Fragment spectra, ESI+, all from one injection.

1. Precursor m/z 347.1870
High, above 40% of base peak at m/z 93.0707 [C7H9+], 95.0865 [C7H11+], 107.0864 [C8H11+], 157.1017 [C12H13+], 241.1235 [C16H17O2+], 273.1859 [C18H25O2+ (loss of C2H2O3)], 283.1346 [C18H19O3+ (loss of C2H8O2)], 287.1656 [C18H23O3+ (loss of C2H4O2)], 301.1449 [C18H21O4+ (loss of C2H6O)], 301.1810 [C19H25O3+ (loss of CH2O2)], 329.1401, 329.1766 [C20H25O4+ (loss of H2O)], 347.1887 [C20H27O5+ (precursor)].
Mid, 10-40% at m/z 105.0708 [C8H9+], 119.0862 [C9H11+], 121.1020, 159.1173 [C12H15+], 171.1175 [C13H15+], 199.1134 [C14H15O+], 255.1382 [C17H19O2+ (loss of C3H8O3)], 283.1700 [C19H23O2+ (loss of CH2O2 + H2O)], 287.1306 [C17H19O4+ (loss of C3H8O)].
ID: Composition C20H27O5+; not identified further. Confidence 1.00. Retention 7.2 min.

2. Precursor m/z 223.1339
High, above 40% of base peak at m/z 93.0709 [C7H9+], 107.0865 [C8H11+], 121.0656 [C8H9O+], 121.1020, 123.0812, 135.0811, 149.0969 [C10H13O+ (loss of C3H6O2)], 163.0761 [C10H11O2+ (loss of C3H8O)], 163.1124 [C11H15O+ (loss of C2H4O2)], 165.0553 [C9H9O3+ (loss of C4H10)], 177.1281 [C12H17O+ (loss of CH2O2)], 205.1231 [C13H17O2+ (loss of H2O)], 223.1338 [C13H19O3+ (precursor)].
Mid, 10-40% at m/z 79.0553 [C6H7+], 95.0865 [C7H11+], 109.0657 [C7H9O+], 119.0863 [C9H11+], 135.1174 [C10H15+ (loss of C3H4O3)], 145.1018 [C11H13+ (loss of C2H6O3)], 159.1175 [C12H15+ (loss of CH2O2 + H2O)], 165.0917 [C10H13O2+ (loss of C3H6O)], 177.0920 [C11H13O2+ (loss of C2H6O)].
ID: Composition C13H19O3+; not identified further. Confidence 1.00. Retention 7.2 min.

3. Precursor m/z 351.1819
High, above 40% of base peak at m/z 81.0710 [C6H9+], 93.0710 [C7H9+], 95.0865 [C7H11+], 107.0863 [C8H11+], 109.0656 [C7H9O+], 109.1022 [C8H13+], 119.0863 [C9H11+], 121.1021, 123.0812, 133.1019, 147.1177 [C11H15+], 159.1173 [C12H15+], 161.0965 [C11H13O+], 171.1176 [C13H15+], 245.1177 [C15H17O3+], 273.1486, 287.1655 [C18H23O3+ (loss of CH2O2 + H2O)], 305.1433, 305.1721, 315.1606 [C19H23O4+ (loss of 2 H2O)], 333.1717 [C19H25O5+ (loss of H2O)], 351.1817 [C19H27O6+ (precursor)].
ID: Composition C19H27O6+; not identified further. Confidence 0.98. Retention 7.2 min.

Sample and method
Listed for the study as a whole: Synechococcus, environmental samples
Instrument: Q Exactive
This injection: method: Pos mode, MS2
Data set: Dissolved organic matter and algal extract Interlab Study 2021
